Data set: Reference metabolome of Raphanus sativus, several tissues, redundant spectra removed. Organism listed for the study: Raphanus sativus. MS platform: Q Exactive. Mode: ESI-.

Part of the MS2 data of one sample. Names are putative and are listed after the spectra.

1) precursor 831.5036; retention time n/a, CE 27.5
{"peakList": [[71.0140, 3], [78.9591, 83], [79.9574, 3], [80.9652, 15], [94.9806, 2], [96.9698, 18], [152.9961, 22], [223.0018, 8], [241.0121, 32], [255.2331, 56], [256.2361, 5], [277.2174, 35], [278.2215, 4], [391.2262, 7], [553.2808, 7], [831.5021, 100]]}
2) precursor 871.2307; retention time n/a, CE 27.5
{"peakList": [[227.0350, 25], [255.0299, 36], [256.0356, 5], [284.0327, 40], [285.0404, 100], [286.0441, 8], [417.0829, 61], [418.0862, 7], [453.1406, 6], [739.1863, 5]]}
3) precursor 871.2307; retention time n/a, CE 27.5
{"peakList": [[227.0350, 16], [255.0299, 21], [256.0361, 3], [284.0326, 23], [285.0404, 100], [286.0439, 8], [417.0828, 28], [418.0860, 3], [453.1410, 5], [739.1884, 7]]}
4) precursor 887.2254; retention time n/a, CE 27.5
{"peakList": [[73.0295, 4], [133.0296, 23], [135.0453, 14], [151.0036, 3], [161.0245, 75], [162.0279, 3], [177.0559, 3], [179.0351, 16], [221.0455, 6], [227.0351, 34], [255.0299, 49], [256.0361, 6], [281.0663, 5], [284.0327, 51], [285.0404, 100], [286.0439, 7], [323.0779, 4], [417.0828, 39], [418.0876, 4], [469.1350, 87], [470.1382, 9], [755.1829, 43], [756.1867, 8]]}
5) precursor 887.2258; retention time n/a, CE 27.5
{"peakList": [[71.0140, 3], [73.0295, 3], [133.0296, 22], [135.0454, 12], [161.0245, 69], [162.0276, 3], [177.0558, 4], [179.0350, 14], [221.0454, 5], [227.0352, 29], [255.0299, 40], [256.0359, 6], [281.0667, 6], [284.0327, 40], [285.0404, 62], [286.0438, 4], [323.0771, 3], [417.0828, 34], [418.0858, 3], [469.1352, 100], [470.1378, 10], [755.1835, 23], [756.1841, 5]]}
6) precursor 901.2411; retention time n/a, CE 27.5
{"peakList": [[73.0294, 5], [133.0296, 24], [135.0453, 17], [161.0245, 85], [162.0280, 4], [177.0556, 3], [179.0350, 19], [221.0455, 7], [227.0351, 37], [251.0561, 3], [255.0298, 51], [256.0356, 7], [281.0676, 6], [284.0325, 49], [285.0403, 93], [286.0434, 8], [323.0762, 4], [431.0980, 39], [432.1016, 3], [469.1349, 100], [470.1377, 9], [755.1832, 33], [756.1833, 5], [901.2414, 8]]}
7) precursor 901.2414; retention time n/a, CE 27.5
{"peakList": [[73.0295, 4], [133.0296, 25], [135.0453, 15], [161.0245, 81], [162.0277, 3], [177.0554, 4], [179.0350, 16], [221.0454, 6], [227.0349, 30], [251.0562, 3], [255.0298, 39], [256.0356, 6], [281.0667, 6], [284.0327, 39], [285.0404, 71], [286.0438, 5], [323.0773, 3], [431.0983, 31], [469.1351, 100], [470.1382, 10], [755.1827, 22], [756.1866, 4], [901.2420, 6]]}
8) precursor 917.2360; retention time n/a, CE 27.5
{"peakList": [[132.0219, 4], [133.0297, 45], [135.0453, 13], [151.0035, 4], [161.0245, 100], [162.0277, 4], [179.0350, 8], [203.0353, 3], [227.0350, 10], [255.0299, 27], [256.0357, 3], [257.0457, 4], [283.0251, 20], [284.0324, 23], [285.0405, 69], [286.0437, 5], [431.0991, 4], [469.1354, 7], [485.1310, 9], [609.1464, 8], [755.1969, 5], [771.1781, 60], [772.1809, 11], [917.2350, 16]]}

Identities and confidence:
1 (831.5036): Fragments are those of a phosphatidylinositol. Mass fits PI 16:0_18:3, C43H77O13P, as [M-H]-.
Assigned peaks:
- 78.9591 O3P-
- 96.9698 H2O4P-
- 152.9961 C3H6O5P-
- 223.0018 C6H8O7P-
- 241.0121 C6H10O8P-
- 255.2331 C16H31O2-
- 277.2174 C18H29O2-
- 391.2262 C19H36O6P-
- 553.2808 C25H46O11P-
- 831.5021 C43H76O13P- (precursor)
2 (871.2307): Likely formula C41H44O21 ([M-H]-, ion C41H43O21-). (p = 0.98).
Assigned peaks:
- 227.0350 C13H7O4-
- 284.0327 C15H8O6-•
- 285.0404 C15H9O6-
- 417.0829 C20H17O10-
- 453.1406 C21H25O11-
3 (871.2307): Likely formula C41H44O21 ([M-H]-, ion C41H43O21-). (p = 0.98).
Assigned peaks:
- 227.0350 C13H7O4-
- 284.0326 C15H8O6-•
- 285.0404 C15H9O6-
- 417.0828 C20H17O10-
- 453.1410 C21H25O11-
- 739.1884 C36H35O17-
4 (887.2254): Ion formula C41H43O22-; adduct and structure open. (p = 0.99).
Assigned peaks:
- 133.0296 C8H5O2-
- 135.0453 C8H7O2-
- 161.0245 C9H5O3-
- 179.0351 C9H7O4-
- 221.0455 C11H9O5-
- 227.0351 C13H7O4-
- 284.0327 C15H8O6-•
- 285.0404 C15H9O6-
- 417.0828 C20H17O10-
- 469.1350 C21H25O12-
- 755.1829 C36H35O18-
5 (887.2258): Ion formula C41H43O22-; adduct and structure open. Class: Flavonoids. (p = 0.99).
Assigned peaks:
- 133.0296 C8H5O2-
- 135.0454 C8H7O2-
- 161.0245 C9H5O3-
- 179.0350 C9H7O4-
- 221.0454 C11H9O5-
- 227.0352 C13H7O4-
- 281.0667 C13H13O7-
- 284.0327 C15H8O6-•
- 285.0404 C15H9O6-
- 417.0828 C20H17O10-
- 469.1352 C21H25O12-
- 755.1835 C36H35O18-
6 (901.2411): Ion formula C42H45O22-; adduct and structure open.
Assigned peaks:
- 73.0294 C3H5O2-
- 133.0296 C8H5O2-
- 135.0453 C8H7O2-
- 161.0245 C9H5O3-
- 179.0350 C9H7O4-
- 221.0455 C11H9O5-
- 227.0351 C13H7O4-
- 281.0676 C13H13O7-
- 284.0325 C15H8O6-•
- 285.0403 C15H9O6-
- 469.1349 C21H25O12-
- 755.1832 C36H35O18-
- 901.2414 C42H45O22- (precursor)
7 (901.2414): Ion formula C42H45O22-; adduct and structure open. (p = 1.00).
Assigned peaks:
- 133.0296 C8H5O2-
- 135.0453 C8H7O2-
- 161.0245 C9H5O3-
- 179.0350 C9H7O4-
- 221.0454 C11H9O5-
- 227.0349 C13H7O4-
- 281.0667 C13H13O7-
- 284.0327 C15H8O6-•
- 285.0404 C15H9O6-
- 431.0983 C21H19O10-
- 469.1351 C21H25O12-
- 755.1827 C36H35O18-
- 901.2420 C42H45O22- (precursor)
8 (917.2360): Likely formula C42H46O23 ([M-H]-, ion C42H45O23-).
Assigned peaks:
- 133.0297 C8H5O2-
- 135.0453 C8H7O2-
- 161.0245 C9H5O3-
- 179.0350 C9H7O4-
- 227.0350 C13H7O4-
- 284.0324 C15H8O6-•
- 285.0405 C15H9O6-
- 469.1354 C21H25O12-
- 485.1310 C21H25O13-
- 609.1464 C27H29O16-
- 771.1781 C36H35O19-
- 917.2350 C42H45O23- (precursor)
